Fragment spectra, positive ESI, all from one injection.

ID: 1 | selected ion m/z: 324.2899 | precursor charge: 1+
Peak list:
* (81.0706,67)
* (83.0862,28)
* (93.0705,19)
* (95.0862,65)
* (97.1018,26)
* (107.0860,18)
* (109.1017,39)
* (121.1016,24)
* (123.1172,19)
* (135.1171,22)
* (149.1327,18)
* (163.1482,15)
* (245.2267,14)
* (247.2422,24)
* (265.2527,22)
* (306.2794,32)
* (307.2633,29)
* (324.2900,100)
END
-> Ion formula C20H38NO2+; adduct and structure open. Estimated probability 0.99. Observed at 9.8 min.
Peak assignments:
- m/z 81.0706 C6H9+
- m/z 83.0862 C6H11+
- m/z 93.0705 C7H9+
- m/z 95.0862 C7H11+
- m/z 97.1018 C7H13+
- m/z 107.0860 C8H11+
- m/z 109.1017 C8H13+
- m/z 121.1016 C9H13+
- m/z 123.1172 C9H15+
- m/z 135.1171 C10H15+
- m/z 149.1327 C11H17+
- m/z 163.1482 C12H19+
- m/z 245.2267 C18H29+ (C2H9NO2 lost)
- m/z 247.2422 C18H31+ (C2H7NO2 lost)
- m/z 265.2527 C18H33O+ (C2H5NO lost)
- m/z 306.2794 C20H36NO+ (H2O lost)
- m/z 307.2633 C20H35O2+ (NH3 lost)
- m/z 324.2900 C20H38NO2+ precursor

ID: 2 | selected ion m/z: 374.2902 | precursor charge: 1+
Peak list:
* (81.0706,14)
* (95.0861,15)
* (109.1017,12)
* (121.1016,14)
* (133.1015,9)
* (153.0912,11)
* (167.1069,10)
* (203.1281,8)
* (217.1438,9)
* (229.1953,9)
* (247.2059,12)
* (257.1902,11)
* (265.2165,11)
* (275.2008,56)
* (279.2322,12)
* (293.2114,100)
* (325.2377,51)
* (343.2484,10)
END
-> Ion C20H40NO5+, likely [M+NH4]+ of C20H36O5; structure open. Estimated probability 0.96. Observed at 9.8 min.
Peak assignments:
- m/z 81.0706 C6H9+
- m/z 95.0861 C7H11+
- m/z 109.1017 C8H13+
- m/z 121.1016 C9H13+
- m/z 133.1015 C10H13+
- m/z 153.0912 C9H13O2+
- m/z 167.1069 C10H15O2+
- m/z 203.1281 C10H19O4+
- m/z 217.1438 C11H21O4+
- m/z 229.1953 C17H25+
- m/z 247.2059 C17H27O+
- m/z 257.1902 C18H25O+
- m/z 265.2165 C17H29O2+
- m/z 275.2008 C18H27O2+ (C2H13NO3 lost)
- m/z 279.2322 C18H31O2+ (C2H9NO3 lost)
- m/z 293.2114 C18H29O3+ (C2H11NO2 lost)
- m/z 325.2377 C19H33O4+ (CH7NO lost)
- m/z 343.2484 C19H35O5+ (CH5N lost)

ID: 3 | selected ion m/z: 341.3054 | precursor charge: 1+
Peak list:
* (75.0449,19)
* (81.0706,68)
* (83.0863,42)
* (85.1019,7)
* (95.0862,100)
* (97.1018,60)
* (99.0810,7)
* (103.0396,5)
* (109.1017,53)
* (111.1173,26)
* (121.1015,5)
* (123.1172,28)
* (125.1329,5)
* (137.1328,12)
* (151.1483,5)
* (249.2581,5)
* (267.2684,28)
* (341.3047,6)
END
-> Ion formula C21H41O3+; adduct and structure open. Estimated probability 1.00. Observed at 9.8 min.
Peak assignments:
- m/z 75.0449 C3H7O2+
- m/z 81.0706 C6H9+
- m/z 83.0863 C6H11+
- m/z 85.1019 C6H13+
- m/z 95.0862 C7H11+
- m/z 97.1018 C7H13+
- m/z 99.0810 C6H11O+
- m/z 103.0396 C4H7O3+
- m/z 109.1017 C8H13+
- m/z 111.1173 C8H15+
- m/z 121.1015 C9H13+
- m/z 123.1172 C9H15+
- m/z 125.1329 C9H17+
- m/z 137.1328 C10H17+
- m/z 151.1483 C11H19+
- m/z 249.2581 C18H33+ (C3H8O3 lost)
- m/z 267.2684 C18H35O+ (C3H6O2 lost)
- m/z 341.3047 C21H41O3+ precursor

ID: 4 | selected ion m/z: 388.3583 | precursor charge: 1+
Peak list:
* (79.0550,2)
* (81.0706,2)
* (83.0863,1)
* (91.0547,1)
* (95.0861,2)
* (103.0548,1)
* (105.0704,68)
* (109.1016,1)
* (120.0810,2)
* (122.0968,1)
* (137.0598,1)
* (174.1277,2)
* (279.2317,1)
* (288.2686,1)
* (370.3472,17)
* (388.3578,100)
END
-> Ion C26H46NO+, likely [M+H]+ of C26H45NO; structure open. Estimated probability 0.87. Observed at 9.8 min.
Peak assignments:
- m/z 105.0704 C8H9+
- m/z 370.3472 C26H44N+ (H2O lost)
- m/z 388.3578 C26H46NO+ precursor

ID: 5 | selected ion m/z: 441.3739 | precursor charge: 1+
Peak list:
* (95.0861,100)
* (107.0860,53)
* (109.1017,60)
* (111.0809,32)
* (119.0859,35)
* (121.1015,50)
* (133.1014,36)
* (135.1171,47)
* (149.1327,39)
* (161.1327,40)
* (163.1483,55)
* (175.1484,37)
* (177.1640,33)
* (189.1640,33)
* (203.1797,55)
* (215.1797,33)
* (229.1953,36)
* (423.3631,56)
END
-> Soyaspongenol C, C30H48O2, [M+H]+, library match (level 2). SMILES CC1(C)C=CC2(C)CCC3(C)C(=CCC4C5(C)CCC(O)C(C)(CO)C5CCC43C)C2C1. Belongs to Lipids and lipid-like molecules / Prenol lipids. Observed at 9.9 min.
Peak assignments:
- m/z 95.0861 C7H11+
- m/z 107.0860 C8H11+
- m/z 109.1017 C8H13+
- m/z 111.0809 C7H11O+
- m/z 119.0859 C9H11+
- m/z 121.1015 C9H13+
- m/z 133.1014 C10H13+
- m/z 135.1171 C10H15+
- m/z 149.1327 C11H17+
- m/z 161.1327 C12H17+
- m/z 163.1483 C12H19+
- m/z 175.1484 C13H19+
- m/z 177.1640 C13H21+
- m/z 189.1640 C14H21+
- m/z 203.1797 C15H23+
- m/z 215.1797 C16H23+
- m/z 229.1953 C17H25+
- m/z 423.3631 C30H47O+ (H2O lost)

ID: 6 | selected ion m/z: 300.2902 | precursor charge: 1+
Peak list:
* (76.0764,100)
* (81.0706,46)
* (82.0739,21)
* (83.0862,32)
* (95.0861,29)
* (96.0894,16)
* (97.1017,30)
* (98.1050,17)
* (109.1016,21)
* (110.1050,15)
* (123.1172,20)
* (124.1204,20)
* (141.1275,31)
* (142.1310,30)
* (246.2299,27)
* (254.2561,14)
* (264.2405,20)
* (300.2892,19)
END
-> Ion formula C18H38NO2+; adduct and structure open. Estimated probability 0.95. Observed at 9.9 min.
Peak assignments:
- m/z 76.0764 C3H10NO+
- m/z 81.0706 C6H9+
- m/z 83.0862 C6H11+
- m/z 95.0861 C7H11+
- m/z 97.1017 C7H13+
- m/z 109.1016 C8H13+
- m/z 123.1172 C9H15+
- m/z 141.1275 C9H17O+
- m/z 300.2892 C18H38NO2+ precursor

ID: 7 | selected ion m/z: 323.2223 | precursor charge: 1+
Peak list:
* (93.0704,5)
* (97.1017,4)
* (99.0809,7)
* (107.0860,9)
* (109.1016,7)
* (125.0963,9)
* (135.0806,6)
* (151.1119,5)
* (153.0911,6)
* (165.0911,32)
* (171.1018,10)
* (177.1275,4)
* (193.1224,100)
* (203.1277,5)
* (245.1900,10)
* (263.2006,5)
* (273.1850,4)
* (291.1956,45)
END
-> Ion C19H31O4+, likely [M+H]+ of C19H30O4; structure open. Estimated probability 0.97. Observed at 9.9 min.
Peak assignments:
- m/z 93.0704 C7H9+
- m/z 97.1017 C7H13+
- m/z 99.0809 C6H11O+
- m/z 107.0860 C8H11+
- m/z 109.1016 C8H13+
- m/z 125.0963 C8H13O+
- m/z 135.0806 C9H11O+
- m/z 151.1119 C10H15O+
- m/z 153.0911 C9H13O2+
- m/z 165.0911 C10H13O2+
- m/z 171.1018 C9H15O3+
- m/z 177.1275 C12H17O+
- m/z 193.1224 C12H17O2+
- m/z 203.1277 C10H19O4+
- m/z 245.1900 C17H25O+ (C2H6O3 lost)
- m/z 263.2006 C17H27O2+ (C2H4O2 lost)
- m/z 291.1956 C18H27O3+ (CH4O lost)

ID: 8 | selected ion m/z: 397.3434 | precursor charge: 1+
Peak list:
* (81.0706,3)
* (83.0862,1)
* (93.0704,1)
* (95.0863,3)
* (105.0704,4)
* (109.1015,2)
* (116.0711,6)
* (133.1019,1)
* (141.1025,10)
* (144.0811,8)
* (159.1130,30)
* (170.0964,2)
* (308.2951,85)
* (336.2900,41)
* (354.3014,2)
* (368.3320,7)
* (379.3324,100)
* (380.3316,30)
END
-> Ion C23H45N2O3+; neutral C23H44N2O3, RDBE 3; structure open. Observed at 9.9 min.
Peak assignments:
- m/z 116.0711 C5H10NO2+
- m/z 141.1025 C7H13N2O+
- m/z 144.0811 C10H10N+
- m/z 159.1130 C7H15N2O2+
- m/z 308.2951 C20H38NO+ (C3H7NO2 lost)
- m/z 336.2900 C21H38NO2+ (C2H7NO lost)
- m/z 379.3324 C23H43N2O2+ (H2O lost)

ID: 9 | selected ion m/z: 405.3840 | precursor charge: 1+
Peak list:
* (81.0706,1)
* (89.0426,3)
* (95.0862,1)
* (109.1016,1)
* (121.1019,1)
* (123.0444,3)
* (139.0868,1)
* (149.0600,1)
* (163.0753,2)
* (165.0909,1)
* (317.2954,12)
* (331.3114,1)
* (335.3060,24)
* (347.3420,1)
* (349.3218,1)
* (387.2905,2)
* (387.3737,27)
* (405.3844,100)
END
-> Formula only (level 4): ion C26H49N2O+; adduct uncertain. Observed at 9.9 min.
Peak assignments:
- m/z 317.2954 C21H37N2+ (C5H12O lost)
- m/z 335.3060 C21H39N2O+ (C5H10 lost)
- m/z 387.3737 C26H47N2+ (H2O lost)
- m/z 405.3844 C26H49N2O+ precursor

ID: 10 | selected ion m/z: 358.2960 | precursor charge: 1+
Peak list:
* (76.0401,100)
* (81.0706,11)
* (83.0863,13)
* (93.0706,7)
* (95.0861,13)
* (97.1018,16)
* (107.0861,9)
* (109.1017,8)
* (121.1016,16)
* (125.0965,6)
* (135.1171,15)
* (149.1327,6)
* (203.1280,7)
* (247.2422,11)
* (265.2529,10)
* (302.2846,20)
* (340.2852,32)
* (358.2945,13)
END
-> Ion formula C20H40NO4+; adduct and structure open. Class: Carboxylic acids and derivatives. Estimated probability 1.00. Observed at 9.9 min.
Peak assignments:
- m/z 76.0401 C2H6NO2+
- m/z 81.0706 C6H9+
- m/z 83.0863 C6H11+
- m/z 93.0706 C7H9+
- m/z 95.0861 C7H11+
- m/z 97.1018 C7H13+
- m/z 107.0861 C8H11+
- m/z 109.1017 C8H13+
- m/z 121.1016 C9H13+
- m/z 125.0965 C8H13O+
- m/z 135.1171 C10H15+
- m/z 149.1327 C11H17+
- m/z 203.1280 C10H19O4+
- m/z 247.2422 C18H31+
- m/z 265.2529 C18H33O+ (C2H7NO3 lost)
- m/z 340.2852 C20H38NO3+ (H2O lost)
- m/z 358.2945 C20H40NO4+ precursor

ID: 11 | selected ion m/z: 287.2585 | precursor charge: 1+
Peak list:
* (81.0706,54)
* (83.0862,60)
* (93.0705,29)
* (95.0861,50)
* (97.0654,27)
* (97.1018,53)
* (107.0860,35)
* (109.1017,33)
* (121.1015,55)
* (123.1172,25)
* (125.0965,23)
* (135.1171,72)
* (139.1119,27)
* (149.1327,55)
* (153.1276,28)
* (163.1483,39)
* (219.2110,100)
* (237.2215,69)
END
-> Ion C17H35O3+, likely [M+H]+ of C17H34O3; structure open. Class: Fatty Acyls. Estimated probability 0.99. Observed at 9.9 min.
Peak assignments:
- m/z 81.0706 C6H9+
- m/z 83.0862 C6H11+
- m/z 93.0705 C7H9+
- m/z 95.0861 C7H11+
- m/z 97.0654 C6H9O+
- m/z 97.1018 C7H13+
- m/z 107.0860 C8H11+
- m/z 109.1017 C8H13+
- m/z 121.1015 C9H13+
- m/z 123.1172 C9H15+
- m/z 125.0965 C8H13O+
- m/z 135.1171 C10H15+
- m/z 139.1119 C9H15O+
- m/z 149.1327 C11H17+
- m/z 153.1276 C10H17O+
- m/z 219.2110 C16H27+ (CH8O3 lost)
- m/z 237.2215 C16H29O+ (CH6O2 lost)

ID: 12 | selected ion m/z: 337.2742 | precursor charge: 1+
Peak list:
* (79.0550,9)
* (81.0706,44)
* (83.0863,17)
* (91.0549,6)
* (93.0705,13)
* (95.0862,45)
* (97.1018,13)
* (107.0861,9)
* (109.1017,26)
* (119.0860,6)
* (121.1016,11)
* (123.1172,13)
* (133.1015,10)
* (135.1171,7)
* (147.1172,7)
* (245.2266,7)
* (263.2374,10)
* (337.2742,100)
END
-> Ion formula C21H37O3+; adduct and structure open. Estimated probability 1.00. Observed at 10.0 min.
Peak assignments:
- m/z 79.0550 C6H7+
- m/z 81.0706 C6H9+
- m/z 83.0863 C6H11+
- m/z 91.0549 C7H7+
- m/z 93.0705 C7H9+
- m/z 95.0862 C7H11+
- m/z 97.1018 C7H13+
- m/z 107.0861 C8H11+
- m/z 109.1017 C8H13+
- m/z 119.0860 C9H11+
- m/z 121.1016 C9H13+
- m/z 123.1172 C9H15+
- m/z 133.1015 C10H13+
- m/z 135.1171 C10H15+
- m/z 147.1172 C11H15+
- m/z 245.2266 C18H29+ (C3H8O3 lost)
- m/z 263.2374 C18H31O+ (C3H6O2 lost)
- m/z 337.2742 C21H37O3+ precursor

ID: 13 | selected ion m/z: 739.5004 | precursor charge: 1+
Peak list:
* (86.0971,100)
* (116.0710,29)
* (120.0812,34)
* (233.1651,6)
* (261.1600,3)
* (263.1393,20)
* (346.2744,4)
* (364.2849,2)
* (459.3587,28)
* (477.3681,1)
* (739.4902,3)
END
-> Ion C42H67N4O7+, likely [M+H]+ of C42H66N4O7; structure open. Class: Carboxylic acids and derivatives. Estimated probability 0.92. Observed at 10.1 min.
Peak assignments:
- m/z 86.0971 C5H12N+
- m/z 116.0710 C5H10NO2+
- m/z 120.0812 C8H10N+
- m/z 233.1651 C14H21N2O+
- m/z 263.1393 C14H19N2O3+
- m/z 346.2744 C22H36NO2+
- m/z 459.3587 C28H47N2O3+
Structure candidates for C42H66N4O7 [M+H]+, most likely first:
- CCCCCC=CCC=CCCCCCCCC(=O)NC(C(=O)NC(C(=O)NC(Cc1ccccc1)C(=O)N1CCCC1C(=O)O)C(C)CC)C(C)O (in silico): 18%
- something else: 82%

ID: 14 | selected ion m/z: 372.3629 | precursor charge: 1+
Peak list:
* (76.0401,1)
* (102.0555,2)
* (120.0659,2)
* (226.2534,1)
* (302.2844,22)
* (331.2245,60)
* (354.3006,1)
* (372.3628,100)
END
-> No annotation. Observed at 10.1 min.

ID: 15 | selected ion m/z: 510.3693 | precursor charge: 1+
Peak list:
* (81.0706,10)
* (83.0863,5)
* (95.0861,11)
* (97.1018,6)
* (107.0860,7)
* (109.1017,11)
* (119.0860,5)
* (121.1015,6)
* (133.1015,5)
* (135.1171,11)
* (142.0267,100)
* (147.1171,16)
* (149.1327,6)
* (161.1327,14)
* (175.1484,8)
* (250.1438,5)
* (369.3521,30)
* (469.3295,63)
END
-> [M+H]+ of C29H52NO4P; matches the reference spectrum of C1C2=CCC3C(CCC4(C)C(C(C)CCCC(C)C)CCC34)C2(C)CCC1OP(=O)(O)OCCN. Observed at 10.1 min.
Peak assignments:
- m/z 81.0706 C6H9+
- m/z 83.0863 C6H11+
- m/z 95.0861 C7H11+
- m/z 97.1018 C7H13+
- m/z 107.0860 C8H11+
- m/z 109.1017 C8H13+
- m/z 119.0860 C9H11+
- m/z 121.1015 C9H13+
- m/z 133.1015 C10H13+
- m/z 135.1171 C10H15+
- m/z 142.0267 C2H9NO4P+
- m/z 147.1171 C11H15+
- m/z 149.1327 C11H17+
- m/z 161.1327 C12H17+
- m/z 175.1484 C13H19+
- m/z 369.3521 C27H45+

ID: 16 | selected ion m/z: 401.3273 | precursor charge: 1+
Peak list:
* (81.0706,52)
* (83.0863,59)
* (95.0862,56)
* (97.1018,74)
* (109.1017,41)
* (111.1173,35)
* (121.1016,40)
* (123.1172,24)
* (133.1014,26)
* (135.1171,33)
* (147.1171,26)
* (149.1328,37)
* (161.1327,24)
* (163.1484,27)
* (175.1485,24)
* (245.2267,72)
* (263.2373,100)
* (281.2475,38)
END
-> Best formula C22H40O4 as [M+CH3OH+H]+; not identified further. Observed at 10.2 min.
Peak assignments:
- m/z 81.0706 C6H9+
- m/z 83.0863 C6H11+
- m/z 95.0862 C7H11+
- m/z 97.1018 C7H13+
- m/z 109.1017 C8H13+
- m/z 111.1173 C8H15+
- m/z 121.1016 C9H13+
- m/z 123.1172 C9H15+
- m/z 133.1014 C10H13+
- m/z 135.1171 C10H15+
- m/z 147.1171 C11H15+
- m/z 149.1328 C11H17+
- m/z 161.1327 C12H17+
- m/z 163.1484 C12H19+
- m/z 175.1485 C13H19+
- m/z 281.2475 C18H33O2+

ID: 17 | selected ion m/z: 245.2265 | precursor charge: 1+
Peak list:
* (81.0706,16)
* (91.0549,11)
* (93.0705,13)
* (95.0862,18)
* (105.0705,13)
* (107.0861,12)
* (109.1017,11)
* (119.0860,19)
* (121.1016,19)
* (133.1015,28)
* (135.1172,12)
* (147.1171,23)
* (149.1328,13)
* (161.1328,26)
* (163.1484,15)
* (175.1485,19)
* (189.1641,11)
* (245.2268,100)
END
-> Ion formula C18H29+; adduct and structure open. Estimated probability 1.00. Observed at 10.2 min.
Peak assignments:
- m/z 81.0706 C6H9+
- m/z 91.0549 C7H7+
- m/z 93.0705 C7H9+
- m/z 95.0862 C7H11+
- m/z 105.0705 C8H9+
- m/z 107.0861 C8H11+
- m/z 109.1017 C8H13+
- m/z 119.0860 C9H11+
- m/z 121.1016 C9H13+
- m/z 133.1015 C10H13+
- m/z 135.1172 C10H15+
- m/z 147.1171 C11H15+ (C7H14 lost)
- m/z 149.1328 C11H17+ (C7H12 lost)
- m/z 161.1328 C12H17+ (C6H12 lost)
- m/z 163.1484 C12H19+ (C6H10 lost)
- m/z 175.1485 C13H19+ (C5H10 lost)
- m/z 189.1641 C14H21+ (C4H8 lost)
- m/z 245.2268 C18H29+ precursor

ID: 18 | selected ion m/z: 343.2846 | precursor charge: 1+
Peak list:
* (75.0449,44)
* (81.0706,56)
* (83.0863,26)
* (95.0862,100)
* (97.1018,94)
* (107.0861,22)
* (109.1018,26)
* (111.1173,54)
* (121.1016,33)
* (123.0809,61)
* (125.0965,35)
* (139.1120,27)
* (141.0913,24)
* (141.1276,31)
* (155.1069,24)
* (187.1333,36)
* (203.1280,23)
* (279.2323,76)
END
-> Ion C20H39O4+, likely [M+H]+ of C20H38O4; structure open. Estimated probability 0.85. Observed at 10.2 min.
Peak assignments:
- m/z 75.0449 C3H7O2+
- m/z 81.0706 C6H9+
- m/z 83.0863 C6H11+
- m/z 95.0862 C7H11+
- m/z 97.1018 C7H13+
- m/z 107.0861 C8H11+
- m/z 109.1018 C8H13+
- m/z 111.1173 C8H15+
- m/z 121.1016 C9H13+
- m/z 123.0809 C8H11O+
- m/z 125.0965 C8H13O+
- m/z 139.1120 C9H15O+
- m/z 141.0913 C8H13O2+
- m/z 141.1276 C9H17O+
- m/z 155.1069 C9H15O2+
- m/z 187.1333 C10H19O3+
- m/z 203.1280 C10H19O4+
- m/z 279.2323 C18H31O2+ (C2H8O2 lost)

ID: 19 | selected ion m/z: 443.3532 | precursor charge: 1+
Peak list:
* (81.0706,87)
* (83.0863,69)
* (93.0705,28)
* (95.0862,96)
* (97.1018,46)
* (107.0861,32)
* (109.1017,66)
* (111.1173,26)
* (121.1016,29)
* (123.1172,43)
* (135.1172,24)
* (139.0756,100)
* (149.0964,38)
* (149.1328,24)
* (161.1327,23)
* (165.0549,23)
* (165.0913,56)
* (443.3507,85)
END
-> Ion formula C29H47O3+; adduct and structure open. Estimated probability 0.98. Observed at 10.2 min.
Peak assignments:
- m/z 81.0706 C6H9+
- m/z 83.0863 C6H11+
- m/z 93.0705 C7H9+
- m/z 95.0862 C7H11+
- m/z 97.1018 C7H13+
- m/z 107.0861 C8H11+
- m/z 109.1017 C8H13+
- m/z 111.1173 C8H15+
- m/z 121.1016 C9H13+
- m/z 123.1172 C9H15+
- m/z 135.1172 C10H15+
- m/z 139.0756 C8H11O2+
- m/z 149.0964 C10H13O+
- m/z 149.1328 C11H17+
- m/z 161.1327 C12H17+
- m/z 165.0549 C9H9O3+
- m/z 165.0913 C10H13O2+
- m/z 443.3507 C29H47O3+ precursor

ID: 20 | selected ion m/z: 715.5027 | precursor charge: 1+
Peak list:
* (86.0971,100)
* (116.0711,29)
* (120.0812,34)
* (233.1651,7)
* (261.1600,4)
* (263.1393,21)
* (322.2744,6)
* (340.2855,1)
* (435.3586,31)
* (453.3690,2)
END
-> Ion C40H67N4O7+, likely [M+H]+ of C40H66N4O7; structure open. Estimated probability 0.94. Observed at 10.3 min.
Peak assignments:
- m/z 86.0971 C5H12N+
- m/z 116.0711 C5H10NO2+
- m/z 120.0812 C8H10N+
- m/z 233.1651 C14H21N2O+
- m/z 263.1393 C14H19N2O3+
- m/z 322.2744 C20H36NO2+
- m/z 435.3586 C26H47N2O3+

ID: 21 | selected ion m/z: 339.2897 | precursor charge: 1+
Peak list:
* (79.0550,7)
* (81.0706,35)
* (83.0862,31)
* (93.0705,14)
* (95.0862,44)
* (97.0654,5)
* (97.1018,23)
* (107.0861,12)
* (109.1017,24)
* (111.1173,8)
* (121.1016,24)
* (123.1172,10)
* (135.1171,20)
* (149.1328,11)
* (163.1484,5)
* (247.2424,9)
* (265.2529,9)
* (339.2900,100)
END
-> Ion formula C21H39O3+; adduct and structure open. Class: Glycerolipids. Estimated probability 1.00. Observed at 10.3 min.
Peak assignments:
- m/z 79.0550 C6H7+
- m/z 81.0706 C6H9+
- m/z 83.0862 C6H11+
- m/z 93.0705 C7H9+
- m/z 95.0862 C7H11+
- m/z 97.0654 C6H9O+
- m/z 97.1018 C7H13+
- m/z 107.0861 C8H11+
- m/z 109.1017 C8H13+
- m/z 111.1173 C8H15+
- m/z 121.1016 C9H13+
- m/z 123.1172 C9H15+
- m/z 135.1171 C10H15+
- m/z 149.1328 C11H17+
- m/z 163.1484 C12H19+
- m/z 247.2424 C18H31+ (C3H8O3 lost)
- m/z 265.2529 C18H33O+ (C3H6O2 lost)
- m/z 339.2900 C21H39O3+ precursor

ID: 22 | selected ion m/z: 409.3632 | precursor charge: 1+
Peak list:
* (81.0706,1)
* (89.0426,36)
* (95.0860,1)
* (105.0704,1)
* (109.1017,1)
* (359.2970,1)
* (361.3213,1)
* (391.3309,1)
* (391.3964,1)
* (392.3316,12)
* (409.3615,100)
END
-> No annotation. Observed at 10.3 min.

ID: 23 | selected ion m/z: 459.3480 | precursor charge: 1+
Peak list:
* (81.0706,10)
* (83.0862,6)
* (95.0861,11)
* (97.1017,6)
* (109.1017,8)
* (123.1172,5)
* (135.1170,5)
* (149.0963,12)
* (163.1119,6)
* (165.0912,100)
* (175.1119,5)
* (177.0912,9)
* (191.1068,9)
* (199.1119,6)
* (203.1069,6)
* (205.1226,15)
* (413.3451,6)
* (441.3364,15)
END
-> Ion formula C29H47O4+; adduct and structure open. Estimated probability 1.00. Observed at 10.3 min.
Peak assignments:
- m/z 81.0706 C6H9+
- m/z 83.0862 C6H11+
- m/z 95.0861 C7H11+
- m/z 97.1017 C7H13+
- m/z 109.1017 C8H13+
- m/z 123.1172 C9H15+
- m/z 135.1170 C10H15+
- m/z 149.0963 C10H13O+
- m/z 163.1119 C11H15O+
- m/z 165.0912 C10H13O2+
- m/z 175.1119 C12H15O+
- m/z 177.0912 C11H13O2+
- m/z 191.1068 C12H15O2+
- m/z 199.1119 C14H15O+
- m/z 203.1069 C13H15O2+
- m/z 205.1226 C13H17O2+
- m/z 441.3364 C29H45O3+ (H2O lost)

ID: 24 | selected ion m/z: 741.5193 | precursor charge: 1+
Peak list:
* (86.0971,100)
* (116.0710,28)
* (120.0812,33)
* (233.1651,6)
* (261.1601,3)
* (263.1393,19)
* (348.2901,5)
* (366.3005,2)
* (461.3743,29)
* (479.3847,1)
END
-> Ion C42H69N4O7+, likely [M+H]+ of C42H68N4O7; structure open. Estimated probability 0.95. Observed at 10.3 min.
Peak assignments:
- m/z 86.0971 C5H12N+
- m/z 116.0710 C5H10NO2+
- m/z 120.0812 C8H10N+
- m/z 233.1651 C14H21N2O+
- m/z 263.1393 C14H19N2O3+
- m/z 348.2901 C22H38NO2+
- m/z 461.3743 C28H49N2O3+

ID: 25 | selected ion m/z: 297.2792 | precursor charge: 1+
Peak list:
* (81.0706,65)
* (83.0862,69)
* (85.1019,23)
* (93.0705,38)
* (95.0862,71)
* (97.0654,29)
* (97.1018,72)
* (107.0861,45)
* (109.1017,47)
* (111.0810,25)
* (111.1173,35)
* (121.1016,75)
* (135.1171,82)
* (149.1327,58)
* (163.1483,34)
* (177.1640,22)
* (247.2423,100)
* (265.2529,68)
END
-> Ion formula C19H37O2+; adduct and structure open. Class: Fatty Acyls. Estimated probability 1.00. Observed at 10.3 min.
Peak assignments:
- m/z 81.0706 C6H9+
- m/z 83.0862 C6H11+
- m/z 85.1019 C6H13+
- m/z 93.0705 C7H9+
- m/z 95.0862 C7H11+
- m/z 97.0654 C6H9O+
- m/z 97.1018 C7H13+
- m/z 107.0861 C8H11+
- m/z 109.1017 C8H13+
- m/z 111.0810 C7H11O+
- m/z 111.1173 C8H15+
- m/z 121.1016 C9H13+
- m/z 135.1171 C10H15+
- m/z 149.1327 C11H17+
- m/z 163.1483 C12H19+
- m/z 247.2423 C18H31+ (CH6O2 lost)
- m/z 265.2529 C18H33O+ (CH4O lost)

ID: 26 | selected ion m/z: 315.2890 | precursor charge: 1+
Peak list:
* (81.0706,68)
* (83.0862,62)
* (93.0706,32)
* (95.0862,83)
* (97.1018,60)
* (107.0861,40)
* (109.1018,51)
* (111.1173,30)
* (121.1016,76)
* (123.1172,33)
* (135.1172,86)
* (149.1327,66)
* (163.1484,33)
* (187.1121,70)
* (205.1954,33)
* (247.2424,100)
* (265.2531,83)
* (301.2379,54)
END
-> Ion C19H39O3+, likely [M+H]+ of C19H38O3; structure open. Class: Fatty Acyls. Estimated probability 0.95. Observed at 10.4 min.
Peak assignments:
- m/z 81.0706 C6H9+
- m/z 83.0862 C6H11+
- m/z 93.0706 C7H9+
- m/z 95.0862 C7H11+
- m/z 97.1018 C7H13+
- m/z 107.0861 C8H11+
- m/z 109.1018 C8H13+
- m/z 111.1173 C8H15+
- m/z 121.1016 C9H13+
- m/z 123.1172 C9H15+
- m/z 135.1172 C10H15+
- m/z 149.1327 C11H17+
- m/z 163.1484 C12H19+
- m/z 247.2424 C18H31+ (CH8O3 lost)
- m/z 265.2531 C18H33O+ (CH6O2 lost)

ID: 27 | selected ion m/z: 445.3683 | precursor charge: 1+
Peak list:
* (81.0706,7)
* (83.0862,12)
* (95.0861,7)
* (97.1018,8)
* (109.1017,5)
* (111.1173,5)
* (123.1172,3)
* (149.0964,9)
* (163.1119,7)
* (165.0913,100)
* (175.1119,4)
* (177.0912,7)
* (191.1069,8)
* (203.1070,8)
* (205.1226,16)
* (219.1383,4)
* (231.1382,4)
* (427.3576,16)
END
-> Ion formula C29H49O3+; adduct and structure open. Class: Prenol lipids. Estimated probability 1.00. Observed at 10.4 min.
Peak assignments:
- m/z 81.0706 C6H9+
- m/z 83.0862 C6H11+
- m/z 95.0861 C7H11+
- m/z 97.1018 C7H13+
- m/z 109.1017 C8H13+
- m/z 111.1173 C8H15+
- m/z 149.0964 C10H13O+
- m/z 163.1119 C11H15O+
- m/z 165.0913 C10H13O2+
- m/z 177.0912 C11H13O2+
- m/z 191.1069 C12H15O2+
- m/z 203.1070 C13H15O2+
- m/z 205.1226 C13H17O2+
- m/z 231.1382 C15H19O2+
- m/z 427.3576 C29H47O2+ (H2O lost)

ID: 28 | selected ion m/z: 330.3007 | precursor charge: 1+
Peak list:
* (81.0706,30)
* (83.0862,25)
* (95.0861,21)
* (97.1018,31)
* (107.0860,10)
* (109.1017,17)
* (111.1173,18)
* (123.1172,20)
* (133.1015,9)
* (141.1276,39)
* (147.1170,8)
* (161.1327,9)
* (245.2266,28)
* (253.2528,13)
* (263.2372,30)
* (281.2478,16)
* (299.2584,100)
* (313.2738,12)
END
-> Ion formula C19H40NO3+; adduct and structure open. Estimated probability 0.93. Observed at 10.4 min.
Peak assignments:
- m/z 81.0706 C6H9+
- m/z 83.0862 C6H11+
- m/z 95.0861 C7H11+
- m/z 97.1018 C7H13+
- m/z 107.0860 C8H11+
- m/z 109.1017 C8H13+
- m/z 111.1173 C8H15+
- m/z 123.1172 C9H15+
- m/z 133.1015 C10H13+
- m/z 141.1276 C9H17O+
- m/z 147.1170 C11H15+
- m/z 161.1327 C12H17+
- m/z 245.2266 C18H29+ (CH11NO3 lost)
- m/z 253.2528 C17H33O+ (C2H7NO2 lost)
- m/z 263.2372 C18H31O+ (CH9NO2 lost)
- m/z 281.2478 C18H33O2+ (CH7NO lost)
- m/z 299.2584 C18H35O3+ (CH5N lost)
- m/z 313.2738 C19H37O3+ (NH3 lost)

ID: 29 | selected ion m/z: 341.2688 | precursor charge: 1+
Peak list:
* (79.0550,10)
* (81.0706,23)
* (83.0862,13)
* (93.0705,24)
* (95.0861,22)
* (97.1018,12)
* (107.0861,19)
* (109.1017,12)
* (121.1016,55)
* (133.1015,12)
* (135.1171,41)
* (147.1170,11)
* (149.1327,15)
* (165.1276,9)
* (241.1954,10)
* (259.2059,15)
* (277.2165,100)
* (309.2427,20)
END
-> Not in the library, but it fragments like FA 18:2 ethyl ester offset by +31.9898 = +O2. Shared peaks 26, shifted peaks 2. So [M+H]+ of C20H36O4. The link is tentative. Observed at 10.4 min.
Peak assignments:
- m/z 79.0550 C6H7+
- m/z 81.0706 C6H9+
- m/z 83.0862 C6H11+
- m/z 93.0705 C7H9+
- m/z 95.0861 C7H11+
- m/z 97.1018 C7H13+
- m/z 107.0861 C8H11+
- m/z 109.1017 C8H13+
- m/z 121.1016 C9H13+
- m/z 133.1015 C10H13+
- m/z 135.1171 C10H15+
- m/z 147.1170 C11H15+
- m/z 149.1327 C11H17+
- m/z 165.1276 C11H17O+
- m/z 277.2165 C18H29O2+ (C2H8O2 lost)

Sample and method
Source: Mus musculus
Mass spectrometer: Q Exactive
Study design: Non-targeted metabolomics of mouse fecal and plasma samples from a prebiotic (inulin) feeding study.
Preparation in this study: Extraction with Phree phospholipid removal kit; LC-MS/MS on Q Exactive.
Treatment: inulin prebiotic
Material: feces
Extract: Phree phospholipid removal kit
Dataset: Plasma and Fecal Samples
MassIVE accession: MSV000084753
